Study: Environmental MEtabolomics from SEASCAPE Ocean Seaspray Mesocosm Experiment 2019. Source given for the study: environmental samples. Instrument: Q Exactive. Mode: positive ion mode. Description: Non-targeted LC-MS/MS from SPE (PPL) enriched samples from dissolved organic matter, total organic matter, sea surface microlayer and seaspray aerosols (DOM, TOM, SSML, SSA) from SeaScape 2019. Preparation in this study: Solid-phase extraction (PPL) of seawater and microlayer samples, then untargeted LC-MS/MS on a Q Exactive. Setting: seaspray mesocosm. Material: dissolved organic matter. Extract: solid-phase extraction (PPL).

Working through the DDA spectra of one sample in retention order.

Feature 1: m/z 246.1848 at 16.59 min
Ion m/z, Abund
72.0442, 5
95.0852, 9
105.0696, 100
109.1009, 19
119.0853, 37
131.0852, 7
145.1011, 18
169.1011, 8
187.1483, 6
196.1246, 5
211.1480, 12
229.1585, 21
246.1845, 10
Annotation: Composition C16H24NO+; not identified further. (p = 1.00).
Peak formulas, by exact mass: 72.0442 = C3H6NO+ (C13H18 lost); 95.0852 = C7H11+ (C9H13NO lost); 105.0696 = C8H9+ (C8H15NO lost); 109.1009 = C8H13+ (C8H11NO lost); 119.0853 = C9H11+ (C7H13NO lost); 131.0852 = C10H11+ (C6H13NO lost); 145.1011 = C11H13+ (C5H11NO lost); 169.1011 = C13H13+ (C3H11NO lost); 187.1483 = C14H19+ (C2H5NO lost); 211.1480 = C16H19+ (H2O + NH3 lost); 229.1585 = C16H21O+ (NH3 lost); 246.1845 = C16H24NO+ precursor

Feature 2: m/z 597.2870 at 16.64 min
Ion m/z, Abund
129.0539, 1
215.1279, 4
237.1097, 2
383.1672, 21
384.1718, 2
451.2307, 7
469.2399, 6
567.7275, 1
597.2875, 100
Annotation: Ion C28H46NaO12+, likely [M+Na]+ of C28H46O12; structure open. (p = 0.98).
Peak formulas, by exact mass: 129.0539 = C6H9O3+; 215.1279 = C11H19O4+; 237.1097 = C11H18NaO4+; 383.1672 = C17H28NaO8+; 451.2307 = C22H36NaO8+ (C6H10O4 lost); 469.2399 = C22H38NaO9+ (C6H8O3 lost); 597.2875 = C28H46NaO12+ precursor
Possible structures for C28H46O12 [M+Na]+ (probability): CC(C)(COC(=O)CCCCC(=O)O)COC(=O)CCCCC(=O)OCC(C)(C)COC(=O)CCCCC(=O)O (in silico): 0.14; CCC(COC(=O)CCCCC(=O)O)COC(=O)CCCCC(=O)OCC(CC)COC(=O)CCCCC(=O)O (in silico): 0.04; something else: 0.82

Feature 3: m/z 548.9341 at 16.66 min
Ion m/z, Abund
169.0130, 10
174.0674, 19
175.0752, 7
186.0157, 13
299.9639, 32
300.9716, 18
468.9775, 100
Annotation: No confident match or formula.

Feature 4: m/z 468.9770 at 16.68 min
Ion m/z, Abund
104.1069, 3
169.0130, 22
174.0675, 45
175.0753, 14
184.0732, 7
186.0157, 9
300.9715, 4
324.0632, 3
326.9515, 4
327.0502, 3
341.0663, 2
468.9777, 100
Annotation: No confident match or formula.

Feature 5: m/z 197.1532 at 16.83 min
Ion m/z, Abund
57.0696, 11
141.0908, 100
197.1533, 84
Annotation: Composition C12H21O2+; not identified further. (p = 1.00).
Peak formulas, by exact mass: 57.0696 = C4H9+ (C8H12O2 lost); 141.0908 = C8H13O2+ (C4H8 lost); 197.1533 = C12H21O2+ precursor

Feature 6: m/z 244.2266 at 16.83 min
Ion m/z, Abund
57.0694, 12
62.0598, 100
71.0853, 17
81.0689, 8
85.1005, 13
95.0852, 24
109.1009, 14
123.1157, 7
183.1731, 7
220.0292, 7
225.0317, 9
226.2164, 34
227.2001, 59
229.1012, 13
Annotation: [M+H]+, C14H29NO2, CCCCCCCCCCCC(=O)NCCO, N-lauroylethanolamine [level 2] In shorthand, NAE 12:0. The spectrum does not place double bonds or branches.
Peak formulas, by exact mass: 57.0694 = C4H9+ (C10H21NO2 lost); 62.0598 = C2H8NO+ (C12H22O lost); 71.0853 = C5H11+ (C9H19NO2 lost); 81.0689 = C6H9+ (C8H21NO2 lost); 85.1005 = C6H13+ (C8H17NO2 lost); 95.0852 = C7H11+ (C7H19NO2 lost); 109.1009 = C8H13+ (C6H17NO2 lost); 123.1157 = C9H15+ (C5H15NO2 lost); 183.1731 = C12H23O+ (C2H7NO lost); 226.2164 = C14H28NO+ (H2O lost); 227.2001 = C14H27O2+ (NH3 lost)

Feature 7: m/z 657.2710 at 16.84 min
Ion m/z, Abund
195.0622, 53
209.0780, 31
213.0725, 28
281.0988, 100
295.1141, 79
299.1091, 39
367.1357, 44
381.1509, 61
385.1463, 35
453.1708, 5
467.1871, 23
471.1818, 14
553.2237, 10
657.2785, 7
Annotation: Ion C29H46NaO15+, likely [M+Na]+ of C29H46O15; structure open. (p = 0.99).
Peak formulas, by exact mass: 195.0622 = C8H12NaO4+; 209.0780 = C9H14NaO4+; 213.0725 = C8H14NaO5+; 281.0988 = C12H18NaO6+; 295.1141 = C13H20NaO6+; 299.1091 = C12H20NaO7+; 367.1357 = C16H24NaO8+; 381.1509 = C17H26NaO8+; 385.1463 = C16H26NaO9+; 453.1708 = C20H30NaO10+; 467.1871 = C21H32NaO10+ (C8H14O5 lost); 471.1818 = C20H32NaO11+ (C9H14O4 lost); 553.2237 = C25H38NaO12+ (C4H8O3 lost); 657.2785 = C29H46NaO15+ precursor
Possible structures for C29H46O15 [M+Na]+ (probability): COC(=O)CC(C)OC(=O)CC(C)OC(=O)CC(C)OC(=O)CC(C)OC(=O)CC(C)OC(=O)CC(C)OC(=O)CC(C)O (in silico): 0.18; something else: 0.82

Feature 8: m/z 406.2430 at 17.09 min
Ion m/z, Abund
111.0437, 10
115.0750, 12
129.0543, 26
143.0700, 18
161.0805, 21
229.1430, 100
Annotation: Ion C19H36NO8+, likely [M+NH4]+ of C19H32O8; structure open. (p = 0.99).
Peak formulas, by exact mass: 111.0437 = C6H7O2+; 115.0750 = C6H11O2+; 129.0543 = C6H9O3+; 143.0700 = C7H11O3+; 161.0805 = C7H13O4+; 229.1430 = C12H21O4+ (C7H15NO4 lost)
Possible structures for C19H32O8 [M+NH4]+ (probability): COC(=O)CCCCC(=O)OCC(C)(C)COC(=O)CCCCC(=O)OC (in silico): 0.12; something else: 0.88

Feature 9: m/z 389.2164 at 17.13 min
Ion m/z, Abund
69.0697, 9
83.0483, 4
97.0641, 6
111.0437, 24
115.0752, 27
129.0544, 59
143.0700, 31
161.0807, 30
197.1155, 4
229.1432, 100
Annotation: Ion C19H33O8+, likely [M+H]+ of C19H32O8; structure open. (p = 0.97).
Peak formulas, by exact mass: 69.0697 = C5H9+; 83.0483 = C5H7O+; 97.0641 = C6H9O+; 111.0437 = C6H7O2+; 115.0752 = C6H11O2+; 129.0544 = C6H9O3+; 143.0700 = C7H11O3+; 161.0807 = C7H13O4+; 229.1432 = C12H21O4+ (C7H12O4 lost)

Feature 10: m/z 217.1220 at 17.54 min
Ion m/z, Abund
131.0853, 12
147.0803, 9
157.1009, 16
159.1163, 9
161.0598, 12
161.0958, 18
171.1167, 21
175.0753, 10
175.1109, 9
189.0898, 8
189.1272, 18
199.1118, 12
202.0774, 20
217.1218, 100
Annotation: Composition C14H17O2+; not identified further. (p = 1.00).
Peak formulas, by exact mass: 131.0853 = C10H11+ (C4H6O2 lost); 147.0803 = C10H11O+ (C4H6O lost); 157.1009 = C12H13+ (C2H4O2 lost); 159.1163 = C12H15+ (C2H2O2 lost); 161.0598 = C10H9O2+ (C4H8 lost); 161.0958 = C11H13O+ (C3H4O lost); 171.1167 = C13H15+ (CH2O2 lost); 175.0753 = C11H11O2+ (C3H6 lost); 175.1109 = C12H15O+ (C2H2O lost); 189.0898 = C12H13O2+ (C2H4 lost); 189.1272 = C13H17O+ (CO lost); 199.1118 = C14H15O+ (H2O lost); 217.1218 = C14H17O2+ precursor

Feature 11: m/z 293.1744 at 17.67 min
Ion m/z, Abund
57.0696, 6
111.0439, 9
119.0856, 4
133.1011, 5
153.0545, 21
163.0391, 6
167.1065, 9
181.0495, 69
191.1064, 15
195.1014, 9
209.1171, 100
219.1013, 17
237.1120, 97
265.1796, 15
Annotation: Ion C17H25O4+, likely [M+H]+ of C17H24O4; structure open. (p = 0.83).
Peak formulas, by exact mass: 57.0696 = C4H9+; 111.0439 = C6H7O2+ (C11H18O2 lost); 119.0856 = C9H11+ (C8H14O4 lost); 133.1011 = C10H13+ (C7H12O4 lost); 153.0545 = C8H9O3+ (C9H16O lost); 163.0391 = C9H7O3+ (C8H18O lost); 167.1065 = C10H15O2+ (C7H10O2 lost); 181.0495 = C9H9O4+ (C8H16 lost); 191.1064 = C12H15O2+ (C5H10O2 lost); 195.1014 = C11H15O3+ (C6H10O lost); 209.1171 = C12H17O3+ (C5H8O lost); 219.1013 = C13H15O3+ (C4H10O lost); 237.1120 = C13H17O4+ (C4H8 lost); 265.1796 = C16H25O3+ (CO lost)

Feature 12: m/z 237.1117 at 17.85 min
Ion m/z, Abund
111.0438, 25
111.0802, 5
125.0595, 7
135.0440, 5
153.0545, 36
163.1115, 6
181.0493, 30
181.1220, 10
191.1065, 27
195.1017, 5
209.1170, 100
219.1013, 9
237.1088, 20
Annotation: Composition C13H17O4+; not identified further. (p = 0.99).
Peak formulas, by exact mass: 111.0438 = C6H7O2+ (C7H10O2 lost); 111.0802 = C7H11O+ (C6H6O3 lost); 125.0595 = C7H9O2+ (C6H8O2 lost); 135.0440 = C8H7O2+ (C5H10O2 lost); 153.0545 = C8H9O3+ (C5H8O lost); 163.1115 = C11H15O+ (C2H2O3 lost); 181.0493 = C9H9O4+ (C4H8 lost); 181.1220 = C11H17O2+ (C2O2 lost); 191.1065 = C12H15O2+ (CH2O2 lost); 195.1017 = C11H15O3+ (C2H2O lost); 209.1170 = C12H17O3+ (CO lost); 219.1013 = C13H15O3+ (H2O lost)

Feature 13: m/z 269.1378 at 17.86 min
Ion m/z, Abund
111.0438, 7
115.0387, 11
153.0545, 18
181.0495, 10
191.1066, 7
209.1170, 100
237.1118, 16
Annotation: Composition C14H21O5+; not identified further. (p = 1.00).
Peak formulas, by exact mass: 111.0438 = C6H7O2+ (C8H14O3 lost); 115.0387 = C5H7O3+ (C9H14O2 lost); 153.0545 = C8H9O3+ (C6H12O2 lost); 181.0495 = C9H9O4+ (C5H12O lost); 191.1066 = C12H15O2+ (C2H6O3 lost); 209.1170 = C12H17O3+ (C2H4O2 lost); 237.1118 = C13H17O4+ (CH4O lost)

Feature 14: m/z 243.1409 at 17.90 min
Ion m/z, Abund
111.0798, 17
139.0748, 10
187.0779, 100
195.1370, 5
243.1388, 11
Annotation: Tentative composition C13H23O2S+. (p = 0.87).
Peak formulas, by exact mass: 111.0798 = C7H11O+ (C6H12OS lost); 139.0748 = C8H11O2+ (C5H12S lost); 187.0779 = C9H15O2S+ (C4H8 lost); 195.1370 = C12H19O2+ (CH4S lost); 243.1388 = C13H23O2S+ precursor

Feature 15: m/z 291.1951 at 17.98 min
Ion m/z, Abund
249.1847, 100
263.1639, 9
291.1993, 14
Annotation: Composition C18H27O3+; not identified further. (p = 0.98).
Peak formulas, by exact mass: 249.1847 = C16H25O2+ (C2H2O lost); 263.1639 = C16H23O3+ (C2H4 lost)

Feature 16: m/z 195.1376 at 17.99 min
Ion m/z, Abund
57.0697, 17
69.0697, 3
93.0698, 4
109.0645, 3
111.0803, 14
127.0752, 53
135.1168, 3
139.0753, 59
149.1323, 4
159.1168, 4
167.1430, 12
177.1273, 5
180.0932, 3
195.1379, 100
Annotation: Composition C12H19O2+; not identified further. (p = 1.00).
Peak formulas, by exact mass: 57.0697 = C4H9+ (C8H10O2 lost); 69.0697 = C5H9+ (C7H10O2 lost); 93.0698 = C7H9+ (C5H10O2 lost); 109.0645 = C7H9O+ (C5H10O lost); 111.0803 = C7H11O+ (C5H8O lost); 127.0752 = C7H11O2+ (C5H8 lost); 135.1168 = C10H15+ (C2H4O2 lost); 139.0753 = C8H11O2+ (C4H8 lost); 149.1323 = C11H17+ (CH2O2 lost); 159.1168 = C12H15+ (2 H2O lost); 167.1430 = C11H19O+ (CO lost); 177.1273 = C12H17O+ (H2O lost); 195.1379 = C12H19O2+ precursor

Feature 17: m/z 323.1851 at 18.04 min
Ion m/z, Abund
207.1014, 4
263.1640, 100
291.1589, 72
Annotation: Ion C18H27O5+, likely [M+H]+ of C18H26O5; structure open. (p = 0.98).
Peak formulas, by exact mass: 207.1014 = C12H15O3+ (C6H12O2 lost); 263.1640 = C16H23O3+ (C2H4O2 lost); 291.1589 = C17H23O4+ (CH4O lost)

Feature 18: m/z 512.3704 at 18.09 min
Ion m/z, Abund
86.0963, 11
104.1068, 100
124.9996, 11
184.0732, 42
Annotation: Composition C25H55NO7P+; not identified further. (p = 0.99).
Peak formulas, by exact mass: 86.0963 = C5H12N+; 104.1068 = C5H14NO+; 124.9996 = C2H6O4P+; 184.0732 = C5H15NO4P+

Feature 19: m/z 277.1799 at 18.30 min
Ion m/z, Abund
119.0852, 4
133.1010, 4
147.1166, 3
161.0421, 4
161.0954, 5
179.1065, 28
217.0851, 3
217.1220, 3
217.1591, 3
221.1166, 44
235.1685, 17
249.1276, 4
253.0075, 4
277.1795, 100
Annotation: Composition C17H25O3+; not identified further. (p = 0.99).
Peak formulas, by exact mass: 119.0852 = C9H11+ (C8H14O3 lost); 133.1010 = C10H13+ (C7H12O3 lost); 147.1166 = C11H15+ (C6H10O3 lost); 161.0954 = C11H13O+ (C6H12O2 lost); 179.1065 = C11H15O2+ (C6H10O lost); 217.1220 = C14H17O2+ (C3H8O lost); 217.1591 = C15H21O+ (C2H4O2 lost); 221.1166 = C13H17O3+ (C4H8 lost); 235.1685 = C15H23O2+ (C2H2O lost); 277.1795 = C17H25O3+ precursor

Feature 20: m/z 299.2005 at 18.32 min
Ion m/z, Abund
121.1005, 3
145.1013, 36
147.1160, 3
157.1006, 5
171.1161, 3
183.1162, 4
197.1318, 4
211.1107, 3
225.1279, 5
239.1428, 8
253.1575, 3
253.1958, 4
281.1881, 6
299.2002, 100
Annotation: Composition C20H27O2+; not identified further. (p = 1.00).
Peak formulas, by exact mass: 121.1005 = C9H13+ (C11H14O2 lost); 145.1013 = C11H13+ (C9H14O2 lost); 147.1160 = C11H15+ (C9H12O2 lost); 157.1006 = C12H13+ (C8H14O2 lost); 171.1161 = C13H15+ (C7H12O2 lost); 183.1162 = C14H15+ (C6H12O2 lost); 197.1318 = C15H17+ (C5H10O2 lost); 211.1107 = C15H15O+ (C5H12O lost); 225.1279 = C16H17O+ (C4H10O lost); 239.1428 = C17H19O+ (C3H8O lost); 253.1575 = C18H21O+ (C2H6O lost); 253.1958 = C19H25+ (CH2O2 lost); 299.2002 = C20H27O2+ precursor

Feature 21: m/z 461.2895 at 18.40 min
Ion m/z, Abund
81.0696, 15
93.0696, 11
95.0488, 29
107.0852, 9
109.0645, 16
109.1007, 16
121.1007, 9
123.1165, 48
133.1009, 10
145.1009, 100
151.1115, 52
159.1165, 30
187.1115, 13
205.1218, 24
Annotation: Composition C27H41O6+; not identified further. (p = 0.98).
Peak formulas, by exact mass: 81.0696 = C6H9+; 93.0696 = C7H9+; 95.0488 = C6H7O+; 107.0852 = C8H11+; 109.0645 = C7H9O+; 109.1007 = C8H13+; 121.1007 = C9H13+; 123.1165 = C9H15+; 133.1009 = C10H13+; 145.1009 = C11H13+; 151.1115 = C10H15O+; 159.1165 = C12H15+; 187.1115 = C13H15O+; 205.1218 = C13H17O2+

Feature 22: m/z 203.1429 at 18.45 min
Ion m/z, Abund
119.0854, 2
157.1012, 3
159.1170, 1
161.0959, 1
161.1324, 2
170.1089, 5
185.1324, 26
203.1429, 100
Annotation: Composition C14H19O+; not identified further. (p = 1.00).
Peak formulas, by exact mass: 119.0854 = C9H11+ (C5H8O lost); 157.1012 = C12H13+ (C2H6O lost); 159.1170 = C12H15+ (C2H4O lost); 161.0959 = C11H13O+ (C3H6 lost); 161.1324 = C12H17+ (C2H2O lost); 170.1089 = C13H14+•; 185.1324 = C14H17+ (H2O lost); 203.1429 = C14H19O+ precursor

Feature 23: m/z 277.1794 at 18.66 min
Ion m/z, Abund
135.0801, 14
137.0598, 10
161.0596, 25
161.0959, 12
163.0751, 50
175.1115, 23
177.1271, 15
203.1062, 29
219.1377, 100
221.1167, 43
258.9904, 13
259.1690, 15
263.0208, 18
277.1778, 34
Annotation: Composition C17H25O3+; not identified further. (p = 1.00).
Peak formulas, by exact mass: 135.0801 = C9H11O+ (C8H14O2 lost); 137.0598 = C8H9O2+ (C9H16O lost); 161.0596 = C10H9O2+ (C7H16O lost); 161.0959 = C11H13O+ (C6H12O2 lost); 163.0751 = C10H11O2+ (C7H14O lost); 175.1115 = C12H15O+ (C5H10O2 lost); 177.1271 = C12H17O+ (C5H8O2 lost); 203.1062 = C13H15O2+ (C4H10O lost); 219.1377 = C14H19O2+ (C3H6O lost); 221.1167 = C13H17O3+ (C4H8 lost); 259.1690 = C17H23O2+ (H2O lost); 277.1778 = C17H25O3+ precursor

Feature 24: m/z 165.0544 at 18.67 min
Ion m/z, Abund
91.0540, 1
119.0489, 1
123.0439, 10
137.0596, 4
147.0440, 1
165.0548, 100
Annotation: Composition C9H9O3+; not identified further. (p = 1.00).
Peak formulas, by exact mass: 91.0540 = C7H7+ (C2H2O3 lost); 119.0489 = C8H7O+ (CH2O2 lost); 123.0439 = C7H7O2+ (C2H2O lost); 137.0596 = C8H9O2+ (CO lost); 147.0440 = C9H7O2+ (H2O lost); 165.0548 = C9H9O3+ precursor

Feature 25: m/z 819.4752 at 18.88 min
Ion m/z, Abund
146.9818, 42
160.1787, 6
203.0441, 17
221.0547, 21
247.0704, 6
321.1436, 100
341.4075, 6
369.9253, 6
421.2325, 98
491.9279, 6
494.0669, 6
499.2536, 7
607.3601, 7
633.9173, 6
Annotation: Composition C36H78NaO14P2+; not identified further. (p = 0.99).
Peak formulas, by exact mass: 221.0547 = C6H15NaO5P+; 321.1436 = C12H27NaO6P+; 499.2536 = C20H46NaO8P2+

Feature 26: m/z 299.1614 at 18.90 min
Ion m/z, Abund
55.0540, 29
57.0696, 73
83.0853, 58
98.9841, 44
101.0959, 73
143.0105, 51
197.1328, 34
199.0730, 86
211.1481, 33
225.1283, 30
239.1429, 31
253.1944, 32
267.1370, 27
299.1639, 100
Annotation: Composition C12H28O6P+; not identified further. (p = 0.99).
Peak formulas, by exact mass: 55.0540 = C4H7+; 57.0696 = C4H9+; 83.0853 = C6H11+; 98.9841 = H4O4P+; 101.0959 = C6H13O+ (C6H15O5P lost); 143.0105 = C2H8O5P+ (C10H20O lost); 199.0730 = C6H16O5P+ (C6H12O lost); 299.1639 = C12H28O6P+ precursor

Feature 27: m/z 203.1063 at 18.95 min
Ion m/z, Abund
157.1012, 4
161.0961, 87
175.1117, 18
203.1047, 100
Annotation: Not annotated.

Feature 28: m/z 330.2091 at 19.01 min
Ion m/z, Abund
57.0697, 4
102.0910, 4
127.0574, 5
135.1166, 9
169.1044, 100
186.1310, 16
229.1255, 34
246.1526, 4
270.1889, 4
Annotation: Ion C17H32NO3S+, likely [M+H]+ of C17H31NO3S; structure open. (p = 0.92).
Peak formulas, by exact mass: 57.0697 = C4H9+; 102.0910 = C5H12NO+; 127.0574 = C7H11S+; 135.1166 = C10H15+ (C7H17NO3S lost); 169.1044 = C10H17S+ (C7H15NO3 lost); 186.1310 = C10H20NS+ (C7H12O3 lost); 229.1255 = C12H21O2S+ (C5H11NO lost); 246.1526 = C12H24NO2S+ (C5H8O lost); 270.1889 = C15H28NOS+ (C2H4O2 lost)

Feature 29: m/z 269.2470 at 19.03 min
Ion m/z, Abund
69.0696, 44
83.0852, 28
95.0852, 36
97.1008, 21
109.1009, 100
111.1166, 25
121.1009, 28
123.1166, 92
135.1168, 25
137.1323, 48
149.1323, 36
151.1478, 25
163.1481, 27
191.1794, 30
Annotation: Ion C17H33O2+, likely [M+H]+ of C17H32O2; structure open. (p = 0.86).
Peak formulas, by exact mass: 69.0696 = C5H9+; 83.0852 = C6H11+ (C11H22O2 lost); 95.0852 = C7H11+ (C10H22O2 lost); 97.1008 = C7H13+ (C10H20O2 lost); 109.1009 = C8H13+ (C9H20O2 lost); 111.1166 = C8H15+ (C9H18O2 lost); 121.1009 = C9H13+ (C8H20O2 lost); 123.1166 = C9H15+ (C8H18O2 lost); 135.1168 = C10H15+ (C7H18O2 lost); 137.1323 = C10H17+ (C7H16O2 lost); 151.1478 = C11H19+ (C6H14O2 lost); 191.1794 = C14H23+ (C3H10O2 lost)
Possible structures for C17H32O2 [M+H]+ (probability): CC(O)CC1C(C)(O)CCC2C(C)(C)CCCC21C: 0.16; something else: 0.84

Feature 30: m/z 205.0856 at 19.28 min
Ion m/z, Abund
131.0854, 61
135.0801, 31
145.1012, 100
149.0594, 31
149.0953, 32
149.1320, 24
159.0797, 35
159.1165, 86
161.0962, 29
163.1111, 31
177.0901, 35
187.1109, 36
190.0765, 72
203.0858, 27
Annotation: Composition C12H13O3+; not identified further. (p = 0.99).
Peak formulas, by exact mass: 131.0854 = C10H11+ (C2H2O3 lost); 135.0801 = C9H11O+ (C3H2O2 lost); 149.0594 = C9H9O2+ (C3H4O lost); 149.0953 = C10H13O+ (C2O2 lost); 159.0797 = C11H11O+ (CH2O2 lost); 161.0962 = C11H13O+ (CO2 lost); 177.0901 = C11H13O2+ (CO lost)

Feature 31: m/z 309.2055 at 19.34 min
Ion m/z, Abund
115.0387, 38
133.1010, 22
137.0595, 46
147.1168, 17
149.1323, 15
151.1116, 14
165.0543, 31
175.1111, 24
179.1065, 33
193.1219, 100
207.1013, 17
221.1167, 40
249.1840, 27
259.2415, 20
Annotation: Composition C18H29O4+; not identified further. (p = 1.00).
Peak formulas, by exact mass: 115.0387 = C5H7O3+ (C13H22O lost); 133.1010 = C10H13+ (C8H16O4 lost); 137.0595 = C8H9O2+ (C10H20O2 lost); 147.1168 = C11H15+ (C7H14O4 lost); 149.1323 = C11H17+ (C7H12O4 lost); 151.1116 = C10H15O+ (C8H14O3 lost); 165.0543 = C9H9O3+ (C9H20O lost); 175.1111 = C12H15O+ (C6H14O3 lost); 179.1065 = C11H15O2+ (C7H14O2 lost); 193.1219 = C12H17O2+ (C6H12O2 lost); 207.1013 = C12H15O3+ (C6H14O lost); 221.1167 = C13H17O3+ (C5H12O lost); 249.1840 = C16H25O2+ (C2H4O2 lost)

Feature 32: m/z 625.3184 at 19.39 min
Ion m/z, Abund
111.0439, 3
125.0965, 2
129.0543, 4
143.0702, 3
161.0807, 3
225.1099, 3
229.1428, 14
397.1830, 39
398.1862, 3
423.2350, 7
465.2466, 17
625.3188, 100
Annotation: Ion C30H50NaO12+, likely [M+Na]+ of C30H50O12; structure open. (p = 0.96).
Peak formulas, by exact mass: 111.0439 = C6H7O2+; 125.0965 = C8H13O+; 129.0543 = C6H9O3+; 143.0702 = C7H11O3+; 161.0807 = C7H13O4+; 225.1099 = C10H18NaO4+; 229.1428 = C12H21O4+; 397.1830 = C18H30NaO8+; 423.2350 = C21H36NaO7+; 625.3188 = C30H50NaO12+ precursor

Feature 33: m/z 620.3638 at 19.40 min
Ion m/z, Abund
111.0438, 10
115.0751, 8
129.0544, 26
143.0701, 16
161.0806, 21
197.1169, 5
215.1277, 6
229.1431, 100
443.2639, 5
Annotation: Ion C30H54NO12+, likely [M+NH4]+ of C30H50O12; structure open. (p = 0.97).
Peak formulas, by exact mass: 111.0438 = C6H7O2+; 115.0751 = C6H11O2+; 129.0544 = C6H9O3+; 143.0701 = C7H11O3+; 161.0806 = C7H13O4+; 197.1169 = C11H17O3+; 215.1277 = C11H19O4+; 229.1431 = C12H21O4+; 443.2639 = C23H39O8+ (C7H15NO4 lost)
